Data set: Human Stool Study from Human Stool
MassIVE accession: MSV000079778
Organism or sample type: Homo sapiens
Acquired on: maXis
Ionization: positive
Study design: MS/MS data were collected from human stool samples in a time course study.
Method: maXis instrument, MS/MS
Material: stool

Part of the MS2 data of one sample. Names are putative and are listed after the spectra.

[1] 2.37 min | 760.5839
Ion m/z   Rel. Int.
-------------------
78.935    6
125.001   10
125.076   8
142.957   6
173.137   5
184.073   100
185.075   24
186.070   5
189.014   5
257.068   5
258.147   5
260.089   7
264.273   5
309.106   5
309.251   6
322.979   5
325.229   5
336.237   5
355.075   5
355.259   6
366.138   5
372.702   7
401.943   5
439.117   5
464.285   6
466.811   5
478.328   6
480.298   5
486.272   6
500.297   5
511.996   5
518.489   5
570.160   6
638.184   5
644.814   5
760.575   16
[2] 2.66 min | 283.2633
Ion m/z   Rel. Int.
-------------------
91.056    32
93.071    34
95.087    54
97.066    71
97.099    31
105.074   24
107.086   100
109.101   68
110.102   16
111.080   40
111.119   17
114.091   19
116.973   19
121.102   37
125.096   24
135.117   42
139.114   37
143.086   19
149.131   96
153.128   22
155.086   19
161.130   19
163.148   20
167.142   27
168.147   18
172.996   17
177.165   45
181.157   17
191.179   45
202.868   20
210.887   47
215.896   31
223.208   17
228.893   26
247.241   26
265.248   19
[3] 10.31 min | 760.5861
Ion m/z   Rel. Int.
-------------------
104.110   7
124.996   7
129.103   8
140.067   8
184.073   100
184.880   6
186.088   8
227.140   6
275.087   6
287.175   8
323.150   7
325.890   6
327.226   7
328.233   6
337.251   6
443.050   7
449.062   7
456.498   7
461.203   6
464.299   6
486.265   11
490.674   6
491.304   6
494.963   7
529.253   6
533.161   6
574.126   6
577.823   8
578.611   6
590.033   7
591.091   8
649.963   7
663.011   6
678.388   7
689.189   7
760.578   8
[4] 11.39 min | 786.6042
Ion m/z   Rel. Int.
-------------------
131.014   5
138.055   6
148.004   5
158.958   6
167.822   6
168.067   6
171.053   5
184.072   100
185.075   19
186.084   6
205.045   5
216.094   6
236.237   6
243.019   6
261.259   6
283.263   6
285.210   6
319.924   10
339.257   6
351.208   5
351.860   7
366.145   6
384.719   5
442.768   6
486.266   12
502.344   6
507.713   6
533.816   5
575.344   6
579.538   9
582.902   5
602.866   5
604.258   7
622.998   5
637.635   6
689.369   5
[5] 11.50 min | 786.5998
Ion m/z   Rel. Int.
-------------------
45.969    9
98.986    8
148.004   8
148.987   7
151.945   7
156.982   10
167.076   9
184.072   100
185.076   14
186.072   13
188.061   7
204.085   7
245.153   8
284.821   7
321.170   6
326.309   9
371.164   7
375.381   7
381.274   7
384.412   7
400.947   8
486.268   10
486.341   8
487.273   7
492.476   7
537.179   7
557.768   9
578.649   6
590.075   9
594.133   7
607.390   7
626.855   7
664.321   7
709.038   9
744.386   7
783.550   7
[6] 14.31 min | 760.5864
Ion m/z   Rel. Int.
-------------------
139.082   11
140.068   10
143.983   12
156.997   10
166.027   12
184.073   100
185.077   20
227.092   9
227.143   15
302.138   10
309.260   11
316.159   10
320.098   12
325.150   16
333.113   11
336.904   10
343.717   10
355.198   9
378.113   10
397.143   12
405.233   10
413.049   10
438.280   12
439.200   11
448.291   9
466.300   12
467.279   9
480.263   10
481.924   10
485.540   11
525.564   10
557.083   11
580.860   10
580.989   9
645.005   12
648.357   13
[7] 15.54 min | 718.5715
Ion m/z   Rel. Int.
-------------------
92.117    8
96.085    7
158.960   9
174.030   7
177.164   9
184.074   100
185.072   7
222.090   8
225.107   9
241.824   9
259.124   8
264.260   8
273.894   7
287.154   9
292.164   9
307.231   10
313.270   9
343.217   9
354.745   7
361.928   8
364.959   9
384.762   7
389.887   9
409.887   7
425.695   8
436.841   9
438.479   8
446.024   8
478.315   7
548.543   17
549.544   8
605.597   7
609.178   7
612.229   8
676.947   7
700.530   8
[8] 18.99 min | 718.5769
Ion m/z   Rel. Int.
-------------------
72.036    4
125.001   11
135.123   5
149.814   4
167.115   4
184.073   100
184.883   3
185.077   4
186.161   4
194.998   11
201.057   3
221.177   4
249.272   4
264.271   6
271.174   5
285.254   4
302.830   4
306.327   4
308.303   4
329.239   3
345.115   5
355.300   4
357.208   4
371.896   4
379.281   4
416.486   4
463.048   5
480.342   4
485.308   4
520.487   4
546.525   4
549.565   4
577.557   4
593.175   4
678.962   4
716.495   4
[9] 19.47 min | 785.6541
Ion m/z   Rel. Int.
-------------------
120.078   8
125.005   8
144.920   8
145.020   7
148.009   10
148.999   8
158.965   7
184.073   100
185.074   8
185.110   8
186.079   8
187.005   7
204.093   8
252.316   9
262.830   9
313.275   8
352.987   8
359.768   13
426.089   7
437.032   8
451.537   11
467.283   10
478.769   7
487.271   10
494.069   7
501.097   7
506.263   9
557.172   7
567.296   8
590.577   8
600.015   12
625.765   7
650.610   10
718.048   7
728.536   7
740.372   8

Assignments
1 (760.5839): [M+H]+ of PC 34:1, C42H82NO8P (rule-based lipid annotation).
2 (283.2633): Ion formula C18H35O2+; adduct and structure open.
3 (760.5861): Fragments: 287.175 C15H28O3P+, 186.088 C5H17NO4P+, 184.073 C5H15NO4P+. Lipid: PC 34:1 (C42H82NO8P, [M+H]+).
4 (786.6042): Level 3: PC 36:2 | C44H84NO8P | [M+H]+.
5 (786.5998): Level 3: PC 36:2 | C44H84NO8P | [M+H]+. Sum composition; the individual chains are not resolved.
6 (760.5864): Main product ions: 309.260 C23H33+, 184.073 C5H15NO4P+, 143.983 C4H3NO3P+. Level 3: PC 34:1 | C42H82NO8P | [M+H]+.
7 (718.5715): Main product ions: 548.543 C36H70NO2+, 177.164 C13H21+. Level 3: PC O-32:1 | C40H80NO7P | [M+H]+. Only the total of carbons and double bonds is known.
8 (718.5769): Lipid: PC O-32:1 (C40H80NO7P, [M+H]+).
9 (785.6541): sphingomyelin; SM 40:2;O2; C45H89N2O6P; [M+H]+. Only the total of carbons and double bonds is known.
